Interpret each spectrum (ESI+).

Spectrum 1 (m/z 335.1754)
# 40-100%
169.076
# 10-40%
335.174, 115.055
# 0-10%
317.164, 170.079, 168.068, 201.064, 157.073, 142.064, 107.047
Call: Fragments: 317.164 C21H21N2O+, 169.076 C11H9N2+. Ion formula C21H23N2O2+; adduct and structure open. Retention 5.5 min.

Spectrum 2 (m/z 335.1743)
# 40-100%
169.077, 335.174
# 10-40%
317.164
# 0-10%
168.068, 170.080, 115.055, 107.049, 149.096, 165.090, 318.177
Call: Ion formula C21H23N2O2+; adduct and structure open. Retention 5.5 min.

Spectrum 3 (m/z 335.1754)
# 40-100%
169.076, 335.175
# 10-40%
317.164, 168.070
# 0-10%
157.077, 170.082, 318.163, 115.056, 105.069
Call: Main product ions: 317.164 C21H21N2O+, 169.076 C11H9N2+, 157.077 C10H9N2+. Ion formula C21H23N2O2+; adduct and structure open. Retention 5.5 min.

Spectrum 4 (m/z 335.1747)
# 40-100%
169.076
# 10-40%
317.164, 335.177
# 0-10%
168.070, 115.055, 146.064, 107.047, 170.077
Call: Assigned ions: 317.164 C21H21N2O+, 169.076 C11H9N2+. Ion formula C21H23N2O2+; adduct and structure open. Retention 5.5 min.

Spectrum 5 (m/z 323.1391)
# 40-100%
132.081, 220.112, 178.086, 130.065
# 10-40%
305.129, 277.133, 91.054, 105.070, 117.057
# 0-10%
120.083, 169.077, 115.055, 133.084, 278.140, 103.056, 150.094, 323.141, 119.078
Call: Main product ions: 220.112 C16H14N+, 132.081 C9H10N+. Likely formula C19H18N2O3 ([M+H]+, ion C19H19N2O3+). Retention 5.7 min.
Chance of each structure for C19H18N2O3 [M+H]+: O=C(CNC(Cc1ccccc1)C(=O)O)c1c[nH]c2ccccc12 (in silico), p=19%; not listed, p=81%

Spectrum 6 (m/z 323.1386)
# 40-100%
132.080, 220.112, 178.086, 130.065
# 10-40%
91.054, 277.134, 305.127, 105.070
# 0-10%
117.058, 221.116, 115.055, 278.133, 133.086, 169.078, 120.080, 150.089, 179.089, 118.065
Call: Fragment formulas: 277.134 C18H17N2O+, 220.112 C16H14N+, 178.086 C10H12NO2+, 132.080 C9H10N+, 130.065 C9H8N+, 91.054 C7H7+. Likely formula C19H18N2O3 ([M+H]+, ion C19H19N2O3+). Retention 5.7 min.
Chance of each structure for C19H18N2O3 [M+H]+: O=C(CNC(Cc1ccccc1)C(=O)O)c1c[nH]c2ccccc12 (in silico), p=19%; not listed, p=81%

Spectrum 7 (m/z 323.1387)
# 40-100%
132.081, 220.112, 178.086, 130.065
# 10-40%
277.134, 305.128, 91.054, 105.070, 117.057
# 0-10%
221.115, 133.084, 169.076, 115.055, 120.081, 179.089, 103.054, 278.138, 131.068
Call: Peaks explained: 220.112 C16H14N+, 132.081 C9H10N+. Likely formula C19H18N2O3 ([M+H]+, ion C19H19N2O3+). Retention 5.7 min.
Chance of each structure for C19H18N2O3 [M+H]+: O=C(CNC(Cc1ccccc1)C(=O)O)c1c[nH]c2ccccc12 (in silico), p=19%; not listed, p=81%

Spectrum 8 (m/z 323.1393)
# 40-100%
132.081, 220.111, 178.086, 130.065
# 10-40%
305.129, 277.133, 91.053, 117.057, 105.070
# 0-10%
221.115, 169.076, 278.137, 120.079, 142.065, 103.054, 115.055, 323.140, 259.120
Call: Likely formula C19H18N2O3 ([M+H]+, ion C19H19N2O3+). Retention 5.7 min.
Chance of each structure for C19H18N2O3 [M+H]+: O=C(CNC(Cc1ccccc1)C(=O)O)c1c[nH]c2ccccc12 (in silico), p=19%; not listed, p=81%

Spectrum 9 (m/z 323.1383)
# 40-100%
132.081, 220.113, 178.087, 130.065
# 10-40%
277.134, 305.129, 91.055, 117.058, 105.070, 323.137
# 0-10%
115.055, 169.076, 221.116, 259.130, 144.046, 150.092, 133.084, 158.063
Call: Likely formula C19H18N2O3 ([M+H]+, ion C19H19N2O3+). Retention 5.7 min.
Chance of each structure for C19H18N2O3 [M+H]+: O=C(CNC(Cc1ccccc1)C(=O)O)c1c[nH]c2ccccc12 (in silico), p=19%; not listed, p=81%

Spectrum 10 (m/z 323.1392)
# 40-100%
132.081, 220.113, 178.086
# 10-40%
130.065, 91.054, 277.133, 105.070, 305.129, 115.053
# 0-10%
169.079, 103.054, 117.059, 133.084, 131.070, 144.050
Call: Likely formula C19H18N2O3 ([M+H]+, ion C19H19N2O3+). Retention 5.7 min.
Chance of each structure for C19H18N2O3 [M+H]+: O=C(CNC(Cc1ccccc1)C(=O)O)c1c[nH]c2ccccc12 (in silico), p=19%; not listed, p=81%

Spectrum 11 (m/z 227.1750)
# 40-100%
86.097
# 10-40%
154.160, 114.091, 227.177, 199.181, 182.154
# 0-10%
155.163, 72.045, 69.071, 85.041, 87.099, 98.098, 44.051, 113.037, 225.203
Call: Fragments: 199.181 C11H23N2O+, 154.160 C10H20N+, 114.091 C6H12NO+, 86.097 C5H12N+. Ion formula C12H23N2O2+; adduct and structure open. Class: Carboxylic acids and derivatives. Retention 5.9 min.

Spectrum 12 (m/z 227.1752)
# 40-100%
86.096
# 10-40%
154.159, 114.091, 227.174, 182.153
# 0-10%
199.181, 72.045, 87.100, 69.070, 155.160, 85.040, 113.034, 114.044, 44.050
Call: Ion formula C12H23N2O2+; adduct and structure open. Class: Carboxylic acids and derivatives. Retention 5.9 min.

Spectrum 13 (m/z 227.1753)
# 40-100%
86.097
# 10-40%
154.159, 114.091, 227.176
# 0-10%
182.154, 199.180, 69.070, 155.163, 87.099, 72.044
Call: Ion formula C12H23N2O2+; adduct and structure open. Class: Carboxylic acids and derivatives. Retention 5.9 min.

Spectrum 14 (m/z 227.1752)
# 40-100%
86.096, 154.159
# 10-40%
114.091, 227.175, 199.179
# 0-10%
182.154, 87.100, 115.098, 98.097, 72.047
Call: Peaks explained: 154.159 C10H20N+, 114.091 C6H12NO+, 86.096 C5H12N+. Ion formula C12H23N2O2+; adduct and structure open. Class: Carboxylic acids and derivatives. Retention 5.9 min.

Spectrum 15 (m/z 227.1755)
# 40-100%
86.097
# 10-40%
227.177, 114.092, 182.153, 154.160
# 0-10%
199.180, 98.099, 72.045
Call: Peaks explained: 199.180 C11H23N2O+, 182.153 C11H20NO+, 154.160 C10H20N+, 114.092 C6H12NO+, 86.097 C5H12N+. Ion formula C12H23N2O2+; adduct and structure open. Class: Carboxylic acids and derivatives. Retention 6.0 min.

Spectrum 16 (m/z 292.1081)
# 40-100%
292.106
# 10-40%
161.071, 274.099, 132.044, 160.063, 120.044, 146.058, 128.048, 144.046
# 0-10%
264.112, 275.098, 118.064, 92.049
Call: Fragments: 274.099 C17H12N3O+, 161.071 C9H9N2O+. Likely formula C17H13N3O2 ([M+H]+, ion C17H14N3O2+). Class: Diazanaphthalenes. Retention 6.2 min.
Chance of each structure for C17H13N3O2 [M+H]+: O=C1Nc2ccccc2C1Cc1nc2ccccc2c(=O)[nH]1 (in silico), p=13%; O=c1c2ccccc2nc2n1C1Nc3ccccc3C1(O)C2, p=8%; not listed, p=79%

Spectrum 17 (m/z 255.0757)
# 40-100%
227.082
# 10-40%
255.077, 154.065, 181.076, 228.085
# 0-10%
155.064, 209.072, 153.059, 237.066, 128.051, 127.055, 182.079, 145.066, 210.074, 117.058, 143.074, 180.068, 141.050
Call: Main product ions: 237.066 C14H9N2O2+, 227.082 C13H11N2O2+, 209.072 C13H9N2O+, 181.076 C12H9N2+, 154.065 C11H8N+, 127.055 C10H7+. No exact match. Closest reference: 11-Hydroxycanthin-6-one, O=c1cccc2c1c1cc[nH]c3ccc(=O)n2c31 ([M+H]+ 237.0659), shifted by +18.0106 (+H2O). Ion formula C14H11N2O3+. Probably water added: a hydrated form, or a less dehydrated ion of the same compound; the site is not known. The scaffold is a hypothesis. Retention 7.3 min.

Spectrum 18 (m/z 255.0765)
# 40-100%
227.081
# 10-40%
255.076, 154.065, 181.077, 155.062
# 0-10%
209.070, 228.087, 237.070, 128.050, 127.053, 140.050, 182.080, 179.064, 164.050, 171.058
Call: Level 3: related to the [M+H]+ ion of 11-Hydroxycanthin-6-one, O=c1cccc2c1c1cc[nH]c3ccc(=O)n2c31, with +H2O (+18.0106 Da). That gives C14H11N2O3+. Likely change: water added: a hydrated form, or a less dehydrated ion of the same compound. The formula is firmer than the structure. Retention 7.3 min.

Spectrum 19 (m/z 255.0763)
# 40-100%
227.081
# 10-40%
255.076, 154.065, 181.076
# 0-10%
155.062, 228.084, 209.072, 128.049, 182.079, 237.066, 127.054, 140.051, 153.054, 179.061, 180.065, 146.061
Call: Fragments: 227.081 C13H11N2O2+, 154.065 C11H8N+. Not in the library, but it fragments like 11-Hydroxycanthin-6-one (O=c1cccc2c1c1cc[nH]c3ccc(=O)n2c31) offset by +18.0106 = +H2O. That gives C14H11N2O3+. Reads as water added: a hydrated form, or a less dehydrated ion of the same compound. The scaffold is a hypothesis. Retention 7.3 min.

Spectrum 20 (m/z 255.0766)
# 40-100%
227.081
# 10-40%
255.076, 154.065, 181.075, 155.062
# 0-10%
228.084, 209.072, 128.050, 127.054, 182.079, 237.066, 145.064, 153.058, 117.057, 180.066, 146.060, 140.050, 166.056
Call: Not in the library, but it fragments like 11-Hydroxycanthin-6-one (O=c1cccc2c1c1cc[nH]c3ccc(=O)n2c31) offset by +18.0106 = +H2O. Ion formula C14H11N2O3+. Probably water added: a hydrated form, or a less dehydrated ion of the same compound; the site is not known. The link is tentative. Retention 7.3 min.

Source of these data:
Acquired on: ESI-qQTOF Impact II
Method: positive mode UPLC-MS/MS
Run type: medium control
Medium: ISP2
Extract: ethyl acetate crude extract
Dataset: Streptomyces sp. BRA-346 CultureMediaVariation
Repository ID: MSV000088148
